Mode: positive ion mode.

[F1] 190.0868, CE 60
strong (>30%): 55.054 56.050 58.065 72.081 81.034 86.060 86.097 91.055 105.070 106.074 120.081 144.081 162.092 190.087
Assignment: The ion is C11H12NO2+. Confidence 0.96.
Fragment ions: 55.054 C4H7+; 56.050 C3H6N+; 58.065 C3H8N+; 81.034 C5H5O+; 86.060 C4H8NO+; 91.055 C7H7+; 105.070 C8H9+; 120.081 C8H10N+; 144.081 C10H10N+; 162.092 C10H12NO+; 190.087 C11H12NO2+ precursor

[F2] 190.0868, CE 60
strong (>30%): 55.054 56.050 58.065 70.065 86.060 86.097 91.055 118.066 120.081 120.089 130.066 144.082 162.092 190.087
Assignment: The ion is C11H12NO2+. Confidence 0.95.
Fragment ions: 55.054 C4H7+; 56.050 C3H6N+; 58.065 C3H8N+; 70.065 C4H8N+; 86.060 C4H8NO+; 91.055 C7H7+; 118.066 C8H8N+; 120.081 C8H10N+; 130.066 C9H8N+; 144.082 C10H10N+; 162.092 C10H12NO+; 190.087 C11H12NO2+ precursor

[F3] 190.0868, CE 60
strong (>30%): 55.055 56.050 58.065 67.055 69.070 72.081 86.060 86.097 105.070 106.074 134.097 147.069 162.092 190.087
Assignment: The ion is C11H12NO2+. Confidence 0.91.
Fragment ions: 55.055 C4H7+; 56.050 C3H6N+; 58.065 C3H8N+; 67.055 C5H7+; 69.070 C5H9+; 86.060 C4H8NO+; 105.070 C8H9+; 134.097 C9H12N+; 147.069 C9H9NO+•; 162.092 C10H12NO+; 190.087 C11H12NO2+ precursor

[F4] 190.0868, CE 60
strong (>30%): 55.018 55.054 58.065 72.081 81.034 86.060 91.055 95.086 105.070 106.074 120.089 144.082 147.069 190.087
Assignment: The ion is C11H12NO2+. Confidence 0.95.
Fragment ions: 55.018 C3H3O+; 55.054 C4H7+; 58.065 C3H8N+; 81.034 C5H5O+; 86.060 C4H8NO+; 91.055 C7H7+; 105.070 C8H9+; 144.082 C10H10N+; 147.069 C9H9NO+•; 190.087 C11H12NO2+ precursor

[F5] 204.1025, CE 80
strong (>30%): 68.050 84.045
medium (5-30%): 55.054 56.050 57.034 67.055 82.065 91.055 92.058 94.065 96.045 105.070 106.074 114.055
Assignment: The ion is C12H14NO2+. Confidence 0.92.
Fragment ions: 55.054 C4H7+; 56.050 C3H6N+; 57.034 C3H5O+; 67.055 C5H7+; 68.050 C4H6N+; 82.065 C5H8N+; 84.045 C4H6NO+; 91.055 C7H7+; 94.065 C6H8N+; 96.045 C5H6NO+; 105.070 C8H9+; 114.055 C5H8NO2+

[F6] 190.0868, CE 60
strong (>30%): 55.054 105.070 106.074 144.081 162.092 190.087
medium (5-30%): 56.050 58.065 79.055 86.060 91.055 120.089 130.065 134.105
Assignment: Likely formula C11H11NO2 ([M+H]+, ion C11H12NO2+). Confidence 0.71.
Possible structures for C11H11NO2 [M+H]+ (probability): Indole-3-propionic acid, O=C(O)CCc1c[nH]c2ccccc12: 0.12; 2-(2-methyl-1H-indol-3-yl)acetic acid, Cc1[nH]c2ccccc2c1CC(=O)O: 0.04; something else: 0.84
Fragment ions: 55.054 C4H7+; 56.050 C3H6N+; 58.065 C3H8N+; 79.055 C6H7+; 86.060 C4H8NO+; 91.055 C7H7+; 105.070 C8H9+; 130.065 C9H8N+; 144.081 C10H10N+; 162.092 C10H12NO+; 190.087 C11H12NO2+ precursor

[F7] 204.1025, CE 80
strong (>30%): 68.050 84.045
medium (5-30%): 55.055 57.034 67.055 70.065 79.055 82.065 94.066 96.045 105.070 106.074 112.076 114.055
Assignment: The ion is C12H14NO2+. Confidence 0.99.
Fragment ions: 55.055 C4H7+; 57.034 C3H5O+; 67.055 C5H7+; 68.050 C4H6N+; 70.065 C4H8N+; 79.055 C6H7+; 82.065 C5H8N+; 84.045 C4H6NO+; 94.066 C6H8N+; 96.045 C5H6NO+; 105.070 C8H9+; 112.076 C6H10NO+; 114.055 C5H8NO2+

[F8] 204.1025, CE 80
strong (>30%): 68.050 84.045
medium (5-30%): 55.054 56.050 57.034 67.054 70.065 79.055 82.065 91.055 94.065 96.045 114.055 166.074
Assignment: The ion is C12H14NO2+. Confidence 0.99.
Fragment ions: 55.054 C4H7+; 56.050 C3H6N+; 57.034 C3H5O+; 67.054 C5H7+; 68.050 C4H6N+; 70.065 C4H8N+; 79.055 C6H7+; 82.065 C5H8N+; 84.045 C4H6NO+; 91.055 C7H7+; 94.065 C6H8N+; 96.045 C5H6NO+; 114.055 C5H8NO2+

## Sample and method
Instrument: Thermo Orbitrap Exploris 480
Preparation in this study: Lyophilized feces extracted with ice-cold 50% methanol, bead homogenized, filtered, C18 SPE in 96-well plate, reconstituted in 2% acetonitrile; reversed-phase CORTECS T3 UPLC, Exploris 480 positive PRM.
Sample: clinical group: healthy control; material: feces; extract: 50% methanol, C18 solid phase extraction; chromatography: Reversed phase; CORTECS UPLC T3 (50 x 2.1mm, 1.6um); sample source: Fecal sample
Dataset: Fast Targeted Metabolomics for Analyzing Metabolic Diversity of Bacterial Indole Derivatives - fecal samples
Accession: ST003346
